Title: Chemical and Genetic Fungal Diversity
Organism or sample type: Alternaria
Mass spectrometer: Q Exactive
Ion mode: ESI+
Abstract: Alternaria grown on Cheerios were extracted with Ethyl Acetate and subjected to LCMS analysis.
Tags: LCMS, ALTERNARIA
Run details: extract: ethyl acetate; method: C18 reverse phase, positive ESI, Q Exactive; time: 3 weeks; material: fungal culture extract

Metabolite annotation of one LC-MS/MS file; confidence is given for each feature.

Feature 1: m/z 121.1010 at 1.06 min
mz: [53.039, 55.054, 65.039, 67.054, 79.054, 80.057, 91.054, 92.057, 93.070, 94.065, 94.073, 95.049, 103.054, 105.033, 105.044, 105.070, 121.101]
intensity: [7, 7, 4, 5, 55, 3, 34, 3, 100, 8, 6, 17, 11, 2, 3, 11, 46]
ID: The ion is C9H13+. (p = 0.96).
Peaks:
- m/z 105.070 C8H9+ loss of CH4
- m/z 93.070 C7H9+ loss of C2H4
- m/z 91.054 C7H7+ loss of C2H6
- m/z 79.054 C6H7+ loss of C3H6
- m/z 67.054 C5H7+ loss of C4H6
- m/z 65.039 C5H5+ loss of C4H8
- m/z 55.054 C4H7+ loss of C5H6
- m/z 53.039 C4H5+ loss of C5H8

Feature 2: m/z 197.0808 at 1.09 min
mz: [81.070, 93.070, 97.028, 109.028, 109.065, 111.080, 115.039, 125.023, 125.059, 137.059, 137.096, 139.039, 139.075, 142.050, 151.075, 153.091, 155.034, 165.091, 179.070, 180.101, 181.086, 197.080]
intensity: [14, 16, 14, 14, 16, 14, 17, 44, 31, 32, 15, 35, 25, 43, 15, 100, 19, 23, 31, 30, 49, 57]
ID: The ion is C10H13O4+. (p = 0.99).
Peaks:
- m/z 197.080 C10H13O4+ (precursor)
- m/z 179.070 C10H11O3+ loss of H2O
- m/z 155.034 C7H7O4+ loss of C3H6
- m/z 153.091 C9H13O2+ loss of CO2
- m/z 151.075 C9H11O2+ loss of CH2O2
- m/z 139.075 C8H11O2+ loss of C2H2O2
- m/z 139.039 C7H7O3+ loss of C3H6O
- m/z 137.059 C8H9O2+ loss of C2H4O2
- m/z 125.059 C7H9O2+ loss of C3H4O2
- m/z 125.023 C6H5O3+ loss of C4H8O
- m/z 115.039 C5H7O3+ loss of C5H6O
- m/z 111.080 C7H11O+ loss of C3H2O3
- m/z 109.065 C7H9O+ loss of C3H4O3
- m/z 109.028 C6H5O2+ loss of C4H8O2
- m/z 97.028 C5H5O2+ loss of C5H8O2
- m/z 93.070 C7H9+ loss of C3H4O4
- m/z 81.070 C6H9+ loss of C4H4O4

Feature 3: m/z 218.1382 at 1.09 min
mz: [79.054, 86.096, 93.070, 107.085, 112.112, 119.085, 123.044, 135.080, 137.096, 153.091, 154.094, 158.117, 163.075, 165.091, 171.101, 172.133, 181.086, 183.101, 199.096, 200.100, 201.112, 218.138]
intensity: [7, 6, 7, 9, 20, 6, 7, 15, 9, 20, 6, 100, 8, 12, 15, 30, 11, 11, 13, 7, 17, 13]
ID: The ion is C10H20NO4+. (p = 1.00).
Peaks:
- m/z 218.138 C10H20NO4+ (precursor)
- m/z 201.112 C10H17O4+ loss of NH3
- m/z 183.101 C10H15O3+ loss of H2O + NH3
- m/z 172.133 C9H18NO2+ loss of CH2O2
- m/z 171.101 C9H15O3+ loss of CH5NO
- m/z 165.091 C10H13O2+ loss of 2 H2O + NH3
- m/z 158.117 C8H16NO2+ loss of C2H4O2
- m/z 153.091 C9H13O2+ loss of CH7NO2
- m/z 137.096 C9H13O+ loss of CH7NO3
- m/z 135.080 C9H11O+ loss of CH9NO3
- m/z 123.044 C7H7O2+ loss of C3H13NO2
- m/z 119.085 C9H11+ loss of CH9NO4
- m/z 112.112 C7H14N+ loss of C3H6O4
- m/z 107.085 C8H11+ loss of C2H9NO4
- m/z 93.070 C7H9+ loss of C3H11NO4
- m/z 86.096 C5H12N+ loss of C5H8O4
- m/z 79.054 C6H7+ loss of C4H13NO4

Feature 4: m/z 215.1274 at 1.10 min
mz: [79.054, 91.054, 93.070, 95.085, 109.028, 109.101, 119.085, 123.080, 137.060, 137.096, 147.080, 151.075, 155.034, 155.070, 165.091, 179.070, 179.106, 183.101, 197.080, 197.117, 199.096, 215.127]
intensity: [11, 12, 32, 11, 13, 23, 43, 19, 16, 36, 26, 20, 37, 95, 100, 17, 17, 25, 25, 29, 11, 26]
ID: The ion is C11H19O4+. (p = 1.00).
Peaks:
- m/z 215.127 C11H19O4+ (precursor)
- m/z 199.096 C10H15O4+ loss of CH4
- m/z 197.117 C11H17O3+ loss of H2O
- m/z 183.101 C10H15O3+ loss of CH4O
- m/z 179.106 C11H15O2+ loss of 2 H2O
- m/z 165.091 C10H13O2+ loss of CH6O2
- m/z 155.070 C8H11O3+ loss of C3H8O
- m/z 151.075 C9H11O2+ loss of C2H8O2
- m/z 147.080 C10H11O+ loss of CH8O3
- m/z 137.096 C9H13O+ loss of C2H6O3
- m/z 137.060 C8H9O2+ loss of C3H10O2
- m/z 123.080 C8H11O+ loss of C3H8O3
- m/z 119.085 C9H11+ loss of C2H8O4
- m/z 109.101 C8H13+ loss of C3H6O4
- m/z 109.028 C6H5O2+ loss of C5H14O2
- m/z 95.085 C7H11+ loss of C4H8O4
- m/z 93.070 C7H9+ loss of C4H10O4
- m/z 91.054 C7H7+ loss of C4H12O4
- m/z 79.054 C6H7+ loss of C5H12O4

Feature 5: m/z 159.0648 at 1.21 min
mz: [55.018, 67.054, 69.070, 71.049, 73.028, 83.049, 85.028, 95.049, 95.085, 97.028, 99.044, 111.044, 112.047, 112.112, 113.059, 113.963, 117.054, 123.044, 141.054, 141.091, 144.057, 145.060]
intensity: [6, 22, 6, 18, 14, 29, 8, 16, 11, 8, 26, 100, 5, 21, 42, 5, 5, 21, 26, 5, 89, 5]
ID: The ion is C7H11O4+. (p = 1.00).
Peaks:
- m/z 141.054 C7H9O3+ loss of H2O
- m/z 123.044 C7H7O2+ loss of 2 H2O
- m/z 117.054 C5H9O3+ loss of C2H2O
- m/z 113.059 C6H9O2+ loss of CH2O2
- m/z 111.044 C6H7O2+ loss of CH4O2
- m/z 99.044 C5H7O2+ loss of C2H4O2
- m/z 97.028 C5H5O2+ loss of C2H6O2
- m/z 95.049 C6H7O+ loss of CH2O2 + H2O
- m/z 85.028 C4H5O2+ loss of C3H6O2
- m/z 83.049 C5H7O+ loss of C2H4O3
- m/z 73.028 C3H5O2+ loss of C4H6O2
- m/z 71.049 C4H7O+ loss of C3H4O3
- m/z 69.070 C5H9+ loss of C2H2O4
- m/z 67.054 C5H7+ loss of C2H4O4
- m/z 55.018 C3H3O+ loss of C4H8O3

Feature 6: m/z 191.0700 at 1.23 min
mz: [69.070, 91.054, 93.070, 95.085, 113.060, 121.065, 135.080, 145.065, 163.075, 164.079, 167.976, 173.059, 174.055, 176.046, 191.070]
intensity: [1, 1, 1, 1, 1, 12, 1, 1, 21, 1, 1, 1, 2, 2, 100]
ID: The ion is C11H11O3+. (p = 1.00).
Peaks:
- m/z 191.070 C11H11O3+ (precursor)
- m/z 163.075 C10H11O2+ loss of CO
- m/z 135.080 C9H11O+ loss of C2O2
- m/z 121.065 C8H9O+ loss of C3H2O2

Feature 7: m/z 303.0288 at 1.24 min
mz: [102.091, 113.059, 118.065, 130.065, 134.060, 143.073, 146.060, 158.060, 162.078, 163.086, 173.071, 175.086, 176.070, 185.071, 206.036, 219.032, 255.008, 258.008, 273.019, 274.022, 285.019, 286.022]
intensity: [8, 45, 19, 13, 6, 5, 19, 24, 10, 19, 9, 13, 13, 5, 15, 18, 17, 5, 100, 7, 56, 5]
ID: Ion C12H13Cl2N2O3+, likely [M+H]+ of C12H12Cl2N2O3; structure open. (p = 0.92).
Peaks:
- m/z 285.019 C12H11Cl2N2O2+ loss of H2O
- m/z 273.019 C11H11Cl2N2O2+ loss of CH2O
- m/z 258.008 C11H10Cl2NO2+ loss of CH3NO
- m/z 255.008 C11H9Cl2N2O+ loss of CH4O2
- m/z 219.032 C11H8ClN2O+ loss of CH5ClO2
- m/z 206.036 C11H9ClNO+ loss of CH4ClNO2
- m/z 185.071 C11H9N2O+ loss of CH4Cl2O2
- m/z 176.070 C10H10NO2+ loss of C2H3Cl2NO
- m/z 175.086 C10H11N2O+ loss of C2H2Cl2O2
- m/z 173.071 C10H9N2O+ loss of C2H4Cl2O2
- m/z 163.086 C9H11N2O+ loss of C3H2Cl2O2
- m/z 158.060 C10H8NO+ loss of C2H5Cl2NO2
- m/z 146.060 C9H8NO+ loss of C3H5Cl2NO2
- m/z 134.060 C8H8NO+ loss of C4H5Cl2NO2
- m/z 130.065 C9H8N+ loss of C3H5Cl2NO3
- m/z 118.065 C8H8N+ loss of C4H5Cl2NO3
- m/z 113.059 C6H9O2+ loss of C6H4Cl2N2O

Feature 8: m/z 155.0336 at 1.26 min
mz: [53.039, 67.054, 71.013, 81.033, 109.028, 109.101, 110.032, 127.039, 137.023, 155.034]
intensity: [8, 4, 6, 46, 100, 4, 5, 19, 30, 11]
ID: Ion C7H7O4+, likely [M+H]+ of C7H6O4; structure open. (p = 0.82).
Peaks:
- m/z 155.034 C7H7O4+ (precursor)
- m/z 137.023 C7H5O3+ loss of H2O
- m/z 127.039 C6H7O3+ loss of CO
- m/z 109.028 C6H5O2+ loss of CH2O2
- m/z 81.033 C5H5O+ loss of C2H2O3
- m/z 71.013 C3H3O2+ loss of C4H4O2
- m/z 53.039 C4H5+ loss of C3H2O4

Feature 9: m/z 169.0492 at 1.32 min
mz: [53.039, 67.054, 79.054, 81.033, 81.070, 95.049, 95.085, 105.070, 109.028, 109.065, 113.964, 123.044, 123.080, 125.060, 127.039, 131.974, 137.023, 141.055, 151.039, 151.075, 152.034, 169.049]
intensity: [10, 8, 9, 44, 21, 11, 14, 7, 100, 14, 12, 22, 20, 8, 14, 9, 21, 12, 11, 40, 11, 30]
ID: The ion is C8H9O4+. (p = 1.00).
Peaks:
- m/z 169.049 C8H9O4+ (precursor)
- m/z 151.039 C8H7O3+ loss of H2O
- m/z 141.055 C7H9O3+ loss of CO
- m/z 137.023 C7H5O3+ loss of CH4O
- m/z 127.039 C6H7O3+ loss of C2H2O
- m/z 125.060 C7H9O2+ loss of CO2
- m/z 123.044 C7H7O2+ loss of CH2O2
- m/z 109.028 C6H5O2+ loss of C2H4O2
- m/z 95.049 C6H7O+ loss of C2H2O3
- m/z 81.070 C6H9+ loss of C2O4
- m/z 81.033 C5H5O+ loss of C3H4O3
- m/z 79.054 C6H7+ loss of C2H2O4
- m/z 67.054 C5H7+ loss of C3H2O4
- m/z 53.039 C4H5+ loss of C4H4O4

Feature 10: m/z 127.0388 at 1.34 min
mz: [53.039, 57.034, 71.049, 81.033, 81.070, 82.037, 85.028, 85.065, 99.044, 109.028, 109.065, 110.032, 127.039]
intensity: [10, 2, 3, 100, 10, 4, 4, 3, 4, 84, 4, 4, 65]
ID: The ion is C6H7O3+. (p = 1.00).
Peaks:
- m/z 127.039 C6H7O3+ (precursor)
- m/z 109.028 C6H5O2+ loss of H2O
- m/z 81.033 C5H5O+ loss of CH2O2
- m/z 53.039 C4H5+ loss of C2H2O3

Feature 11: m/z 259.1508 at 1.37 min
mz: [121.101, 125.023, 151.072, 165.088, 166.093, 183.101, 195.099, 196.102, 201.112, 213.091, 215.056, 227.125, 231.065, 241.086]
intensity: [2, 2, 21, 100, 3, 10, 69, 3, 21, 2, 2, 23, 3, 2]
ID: Ion C9H19N6O3+, likely [M+H]+ of C9H18N6O3; structure open. (p = 0.95).
Ranked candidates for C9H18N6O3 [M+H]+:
- COCNc1nc(NCOC)nc(NCOC)n1: 0.45
- COCNc1nc(N)nc(N(COC)COC)n1: 0.24
- something else: 0.31
Peaks:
- m/z 227.125 C8H15N6O2+ loss of CH4O
- m/z 195.099 C7H11N6O+ loss of C2H8O2
- m/z 165.088 C6H9N6+ loss of C3H10O3

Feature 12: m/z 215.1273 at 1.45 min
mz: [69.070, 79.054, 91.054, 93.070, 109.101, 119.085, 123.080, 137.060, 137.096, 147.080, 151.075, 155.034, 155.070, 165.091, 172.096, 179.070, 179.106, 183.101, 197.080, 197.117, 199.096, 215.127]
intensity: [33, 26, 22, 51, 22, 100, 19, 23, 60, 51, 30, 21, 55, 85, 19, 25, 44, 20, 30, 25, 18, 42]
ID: The ion is C11H19O4+. (p = 1.00).
Peaks:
- m/z 215.127 C11H19O4+ (precursor)
- m/z 199.096 C10H15O4+ loss of CH4
- m/z 197.117 C11H17O3+ loss of H2O
- m/z 183.101 C10H15O3+ loss of CH4O
- m/z 179.106 C11H15O2+ loss of 2 H2O
- m/z 165.091 C10H13O2+ loss of CH6O2
- m/z 155.070 C8H11O3+ loss of C3H8O
- m/z 151.075 C9H11O2+ loss of C2H8O2
- m/z 147.080 C10H11O+ loss of CH8O3
- m/z 137.096 C9H13O+ loss of C2H6O3
- m/z 137.060 C8H9O2+ loss of C3H10O2
- m/z 123.080 C8H11O+ loss of C3H8O3
- m/z 119.085 C9H11+ loss of C2H8O4
- m/z 109.101 C8H13+ loss of C3H6O4
- m/z 93.070 C7H9+ loss of C4H10O4
- m/z 91.054 C7H7+ loss of C4H12O4
- m/z 79.054 C6H7+ loss of C5H12O4
- m/z 69.070 C5H9+ loss of C6H10O4

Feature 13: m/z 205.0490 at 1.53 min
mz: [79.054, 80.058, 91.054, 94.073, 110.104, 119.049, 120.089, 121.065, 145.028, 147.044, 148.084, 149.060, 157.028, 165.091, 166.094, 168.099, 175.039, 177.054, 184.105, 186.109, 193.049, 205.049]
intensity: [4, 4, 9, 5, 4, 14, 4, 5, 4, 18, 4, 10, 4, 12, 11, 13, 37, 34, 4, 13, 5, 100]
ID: The ion is C11H9O4+. (p = 1.00).
Peaks:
- m/z 205.049 C11H9O4+ (precursor)
- m/z 177.054 C10H9O3+ loss of CO
- m/z 175.039 C10H7O3+ loss of CH2O
- m/z 149.060 C9H9O2+ loss of C2O2
- m/z 147.044 C9H7O2+ loss of C2H2O2
- m/z 145.028 C9H5O2+ loss of C2H4O2
- m/z 121.065 C8H9O+ loss of C3O3
- m/z 119.049 C8H7O+ loss of C3H2O3
- m/z 91.054 C7H7+ loss of C4H2O4

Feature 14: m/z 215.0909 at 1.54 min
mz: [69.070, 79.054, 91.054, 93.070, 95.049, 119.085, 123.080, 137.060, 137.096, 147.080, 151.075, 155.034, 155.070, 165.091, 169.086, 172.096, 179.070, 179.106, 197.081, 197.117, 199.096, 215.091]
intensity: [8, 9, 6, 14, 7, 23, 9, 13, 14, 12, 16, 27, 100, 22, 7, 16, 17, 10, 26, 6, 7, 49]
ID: Ion C10H15O5+, likely [M+H]+ of C10H14O5; structure open. (p = 0.88).
Peaks:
- m/z 215.091 C10H15O5+ (precursor)
- m/z 197.081 C10H13O4+ loss of H2O
- m/z 179.070 C10H11O3+ loss of 2 H2O
- m/z 169.086 C9H13O3+ loss of CH2O2
- m/z 155.070 C8H11O3+ loss of C2H4O2
- m/z 155.034 C7H7O4+ loss of C3H8O
- m/z 151.075 C9H11O2+ loss of CH2O2 + H2O
- m/z 137.096 C9H13O+ loss of CH2O4
- m/z 137.060 C8H9O2+ loss of C2H6O3
- m/z 123.080 C8H11O+ loss of C2H4O4
- m/z 119.085 C9H11+ loss of CH4O5
- m/z 95.049 C6H7O+ loss of C4H8O4
- m/z 93.070 C7H9+ loss of C3H6O5
- m/z 91.054 C7H7+ loss of C3H8O5
- m/z 79.054 C6H7+ loss of C4H8O5
- m/z 69.070 C5H9+ loss of C5H6O5

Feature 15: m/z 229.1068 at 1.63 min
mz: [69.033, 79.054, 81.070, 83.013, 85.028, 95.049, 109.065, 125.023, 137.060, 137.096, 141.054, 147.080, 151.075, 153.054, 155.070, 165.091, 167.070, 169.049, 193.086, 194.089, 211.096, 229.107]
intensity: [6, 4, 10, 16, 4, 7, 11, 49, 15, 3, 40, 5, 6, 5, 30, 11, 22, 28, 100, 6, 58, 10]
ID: The ion is C11H17O5+. Likely class: Pyrans. (p = 1.00).
Peaks:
- m/z 229.107 C11H17O5+ (precursor)
- m/z 211.096 C11H15O4+ loss of H2O
- m/z 193.086 C11H13O3+ loss of 2 H2O
- m/z 169.049 C8H9O4+ loss of C3H8O
- m/z 167.070 C9H11O3+ loss of C2H6O2
- m/z 165.091 C10H13O2+ loss of CH2O2 + H2O
- m/z 155.070 C8H11O3+ loss of C3H6O2
- m/z 153.054 C8H9O3+ loss of C3H8O2
- m/z 151.075 C9H11O2+ loss of C2H6O3
- m/z 147.080 C10H11O+ loss of CH6O4
- m/z 141.054 C7H9O3+ loss of C4H8O2
- m/z 137.060 C8H9O2+ loss of C3H8O3
- m/z 125.023 C6H5O3+ loss of C5H12O2
- m/z 109.065 C7H9O+ loss of C4H8O4
- m/z 95.049 C6H7O+ loss of C5H10O4
- m/z 85.028 C4H5O2+ loss of C7H12O3
- m/z 83.013 C4H3O2+ loss of C7H14O3
- m/z 81.070 C6H9+ loss of C5H8O5
- m/z 69.033 C4H5O+ loss of C7H12O4

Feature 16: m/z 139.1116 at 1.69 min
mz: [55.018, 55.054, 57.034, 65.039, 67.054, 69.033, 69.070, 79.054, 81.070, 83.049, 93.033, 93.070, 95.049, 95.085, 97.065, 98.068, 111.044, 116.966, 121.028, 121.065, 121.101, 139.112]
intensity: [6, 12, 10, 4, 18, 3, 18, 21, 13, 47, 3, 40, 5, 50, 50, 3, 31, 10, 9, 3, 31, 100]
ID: The ion is C9H15O+. (p = 1.00).
Peaks:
- m/z 139.112 C9H15O+ (precursor)
- m/z 97.065 C6H9O+ loss of C3H6
- m/z 95.085 C7H11+ loss of C2H4O
- m/z 95.049 C6H7O+ loss of C3H8
- m/z 93.070 C7H9+ loss of C2H6O
- m/z 83.049 C5H7O+ loss of C4H8
- m/z 81.070 C6H9+ loss of C3H6O
- m/z 79.054 C6H7+ loss of C3H8O
- m/z 69.070 C5H9+ loss of C4H6O
- m/z 69.033 C4H5O+ loss of C5H10
- m/z 67.054 C5H7+ loss of C4H8O
- m/z 65.039 C5H5+ loss of C4H10O
- m/z 57.034 C3H5O+ loss of C6H10
- m/z 55.054 C4H7+ loss of C5H8O
- m/z 55.018 C3H3O+ loss of C6H12

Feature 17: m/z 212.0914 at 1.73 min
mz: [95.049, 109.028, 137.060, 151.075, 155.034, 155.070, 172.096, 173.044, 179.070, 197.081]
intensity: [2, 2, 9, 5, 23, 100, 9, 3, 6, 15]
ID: The ion is C10H14NO4+. (p = 0.98).
Peaks:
- m/z 155.070 C8H11O3+ loss of C2H3NO
- m/z 155.034 C7H7O4+ loss of C3H7N
- m/z 151.075 C9H11O2+ loss of CH3NO2
- m/z 137.060 C8H9O2+ loss of C2H5NO2

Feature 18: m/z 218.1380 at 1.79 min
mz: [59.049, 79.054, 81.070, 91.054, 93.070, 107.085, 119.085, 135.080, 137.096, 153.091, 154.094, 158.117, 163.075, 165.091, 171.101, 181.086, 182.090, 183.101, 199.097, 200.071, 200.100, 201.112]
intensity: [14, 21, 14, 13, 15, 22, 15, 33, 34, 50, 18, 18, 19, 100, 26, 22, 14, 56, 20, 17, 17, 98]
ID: The ion is C10H20NO4+. (p = 1.00).
Peaks:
- m/z 201.112 C10H17O4+ loss of NH3
- m/z 183.101 C10H15O3+ loss of H2O + NH3
- m/z 171.101 C9H15O3+ loss of CH5NO
- m/z 165.091 C10H13O2+ loss of 2 H2O + NH3
- m/z 158.117 C8H16NO2+ loss of C2H4O2
- m/z 153.091 C9H13O2+ loss of CH7NO2
- m/z 137.096 C9H13O+ loss of CH7NO3
- m/z 135.080 C9H11O+ loss of CH9NO3
- m/z 119.085 C9H11+ loss of CH9NO4
- m/z 107.085 C8H11+ loss of C2H9NO4
- m/z 93.070 C7H9+ loss of C3H11NO4
- m/z 91.054 C7H7+ loss of C3H13NO4
- m/z 81.070 C6H9+ loss of C4H11NO4
- m/z 79.054 C6H7+ loss of C4H13NO4
- m/z 59.049 C3H7O+ loss of C7H13NO3

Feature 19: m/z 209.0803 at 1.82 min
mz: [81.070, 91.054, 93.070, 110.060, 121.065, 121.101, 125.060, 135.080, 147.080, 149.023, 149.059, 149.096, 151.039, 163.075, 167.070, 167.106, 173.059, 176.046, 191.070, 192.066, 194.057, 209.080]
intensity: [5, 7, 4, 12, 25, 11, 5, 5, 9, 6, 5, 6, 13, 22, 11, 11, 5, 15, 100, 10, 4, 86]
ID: The ion is C11H13O4+. (p = 1.00).
Peaks:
- m/z 209.080 C11H13O4+ (precursor)
- m/z 191.070 C11H11O3+ loss of H2O
- m/z 176.046 C10H8O3+•
- m/z 173.059 C11H9O2+ loss of 2 H2O
- m/z 167.070 C9H11O3+ loss of C2H2O
- m/z 163.075 C10H11O2+ loss of CH2O2
- m/z 151.039 C8H7O3+ loss of C3H6O
- m/z 149.059 C9H9O2+ loss of C2H4O2
- m/z 149.023 C8H5O3+ loss of C3H8O
- m/z 147.080 C10H11O+ loss of CH2O3
- m/z 135.080 C9H11O+ loss of C2H2O3
- m/z 125.060 C7H9O2+ loss of C4H4O2
- m/z 121.065 C8H9O+ loss of C3H4O3
- m/z 93.070 C7H9+ loss of C4H4O4
- m/z 91.054 C7H7+ loss of C4H6O4
- m/z 81.070 C6H9+ loss of C5H4O4

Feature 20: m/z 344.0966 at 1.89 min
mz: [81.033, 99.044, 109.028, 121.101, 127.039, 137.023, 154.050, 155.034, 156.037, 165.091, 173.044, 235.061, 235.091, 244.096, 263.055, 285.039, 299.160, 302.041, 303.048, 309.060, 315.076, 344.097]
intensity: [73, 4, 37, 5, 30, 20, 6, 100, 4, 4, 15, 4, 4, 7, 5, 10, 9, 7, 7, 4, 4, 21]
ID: The ion is C14H18NO9+. (p = 0.98).
Peaks:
- m/z 344.097 C14H18NO9+ (precursor)
- m/z 263.055 C13H11O6+ loss of CH7NO3
- m/z 173.044 C7H9O5+ loss of C7H9NO4
- m/z 155.034 C7H7O4+ loss of C7H11NO5
- m/z 154.050 C7H8NO3+ loss of C7H10O6
- m/z 137.023 C7H5O3+
- m/z 127.039 C6H7O3+
- m/z 109.028 C6H5O2+
- m/z 99.044 C5H7O2+
- m/z 81.033 C5H5O+

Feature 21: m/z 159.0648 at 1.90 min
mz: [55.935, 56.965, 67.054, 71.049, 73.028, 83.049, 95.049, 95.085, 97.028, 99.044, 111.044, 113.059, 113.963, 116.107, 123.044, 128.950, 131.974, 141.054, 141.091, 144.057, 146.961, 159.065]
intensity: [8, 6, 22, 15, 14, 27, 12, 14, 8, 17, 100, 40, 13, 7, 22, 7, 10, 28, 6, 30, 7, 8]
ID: The ion is C7H11O4+. (p = 1.00).
Peaks:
- m/z 159.065 C7H11O4+ (precursor)
- m/z 141.054 C7H9O3+ loss of H2O
- m/z 123.044 C7H7O2+ loss of 2 H2O
- m/z 113.059 C6H9O2+ loss of CH2O2
- m/z 111.044 C6H7O2+ loss of CH4O2
- m/z 99.044 C5H7O2+ loss of C2H4O2
- m/z 97.028 C5H5O2+ loss of C2H6O2
- m/z 95.049 C6H7O+ loss of CH2O2 + H2O
- m/z 83.049 C5H7O+ loss of C2H4O3
- m/z 73.028 C3H5O2+ loss of C4H6O2
- m/z 71.049 C4H7O+ loss of C3H4O3
- m/z 67.054 C5H7+ loss of C2H4O4

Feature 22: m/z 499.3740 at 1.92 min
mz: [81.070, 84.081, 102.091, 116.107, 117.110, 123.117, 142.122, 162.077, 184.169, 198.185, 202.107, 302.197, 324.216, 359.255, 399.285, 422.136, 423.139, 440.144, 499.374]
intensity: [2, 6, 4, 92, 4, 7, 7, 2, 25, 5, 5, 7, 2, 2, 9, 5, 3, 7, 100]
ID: Ion C27H51N2O6+, likely [M+H]+ of C27H50N2O6; structure open. (p = 0.93).
Peaks:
- m/z 499.374 C27H51N2O6+ (precursor)
- m/z 399.285 C21H39N2O5+ loss of C6H12O
- m/z 302.197 C15H28NO5+ loss of C12H23NO
- m/z 202.107 C9H16NO4+
- m/z 198.185 C12H24NO+
- m/z 184.169 C11H22NO+
- m/z 142.122 C8H16NO+
- m/z 123.117 C9H15+
- m/z 116.107 C6H14NO+
- m/z 102.091 C5H12NO+
- m/z 84.081 C5H10N+

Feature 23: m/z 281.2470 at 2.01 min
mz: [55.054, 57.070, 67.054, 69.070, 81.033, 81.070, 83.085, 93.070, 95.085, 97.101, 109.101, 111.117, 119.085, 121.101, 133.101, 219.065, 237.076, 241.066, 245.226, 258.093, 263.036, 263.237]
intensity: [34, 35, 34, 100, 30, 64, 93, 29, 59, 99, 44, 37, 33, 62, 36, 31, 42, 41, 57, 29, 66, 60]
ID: The ion is C18H33O2+. Likely class: Fatty Acyls. (p = 1.00).
Peaks:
- m/z 263.237 C18H31O+ loss of H2O
- m/z 245.226 C18H29+ loss of 2 H2O
- m/z 133.101 C10H13+ loss of C8H20O2
- m/z 119.085 C9H11+ loss of C9H22O2
- m/z 111.117 C8H15+ loss of C10H18O2
- m/z 109.101 C8H13+ loss of C10H20O2
- m/z 97.101 C7H13+ loss of C11H20O2
- m/z 95.085 C7H11+ loss of C11H22O2
- m/z 93.070 C7H9+ loss of C11H24O2
- m/z 83.085 C6H11+ loss of C12H22O2
- m/z 81.070 C6H9+
- m/z 81.033 C5H5O+
- m/z 69.070 C5H9+
- m/z 67.054 C5H7+
- m/z 57.070 C4H9+
- m/z 55.054 C4H7+

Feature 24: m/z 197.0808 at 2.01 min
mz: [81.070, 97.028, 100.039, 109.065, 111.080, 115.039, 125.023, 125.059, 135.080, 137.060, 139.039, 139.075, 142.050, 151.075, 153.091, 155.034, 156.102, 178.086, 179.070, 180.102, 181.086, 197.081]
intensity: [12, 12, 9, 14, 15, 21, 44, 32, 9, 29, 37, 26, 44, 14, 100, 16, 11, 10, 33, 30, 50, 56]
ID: The ion is C10H13O4+. Possibly formed in the source. (p = 0.99).
Peaks:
- m/z 197.081 C10H13O4+ (precursor)
- m/z 179.070 C10H11O3+ loss of H2O
- m/z 155.034 C7H7O4+ loss of C3H6
- m/z 153.091 C9H13O2+ loss of CO2
- m/z 151.075 C9H11O2+ loss of CH2O2
- m/z 139.075 C8H11O2+ loss of C2H2O2
- m/z 139.039 C7H7O3+ loss of C3H6O
- m/z 137.060 C8H9O2+ loss of C2H4O2
- m/z 135.080 C9H11O+ loss of CH2O3
- m/z 125.059 C7H9O2+ loss of C3H4O2
- m/z 125.023 C6H5O3+ loss of C4H8O
- m/z 115.039 C5H7O3+ loss of C5H6O
- m/z 111.080 C7H11O+ loss of C3H2O3
- m/z 109.065 C7H9O+ loss of C3H4O3
- m/z 97.028 C5H5O2+ loss of C5H8O2
- m/z 81.070 C6H9+ loss of C4H4O4

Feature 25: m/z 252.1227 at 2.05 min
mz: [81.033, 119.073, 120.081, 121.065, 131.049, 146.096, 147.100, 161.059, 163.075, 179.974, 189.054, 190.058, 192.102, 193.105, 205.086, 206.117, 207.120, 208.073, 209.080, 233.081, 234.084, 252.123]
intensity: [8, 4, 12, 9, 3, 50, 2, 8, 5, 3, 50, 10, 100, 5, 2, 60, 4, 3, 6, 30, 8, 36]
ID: Ion C13H18NO4+, likely [M+H]+ of C13H17NO4; structure open. Likely class: Carboxylic acids and derivatives. (p = 0.95).
Peaks:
- m/z 252.123 C13H18NO4+ (precursor)
- m/z 209.080 C11H13O4+ loss of C2H5N
- m/z 206.117 C12H16NO2+ loss of CH2O2
- m/z 192.102 C11H14NO2+ loss of C2H4O2
- m/z 189.054 C11H9O3+ loss of C2H9NO
- m/z 163.075 C10H11O2+ loss of C3H7NO2
- m/z 161.059 C10H9O2+ loss of C3H9NO2
- m/z 146.096 C10H12N+ loss of C3H6O4
- m/z 121.065 C8H9O+ loss of C5H9NO3
- m/z 120.081 C8H10N+ loss of C5H8O4
- m/z 81.033 C5H5O+ loss of C8H13NO3
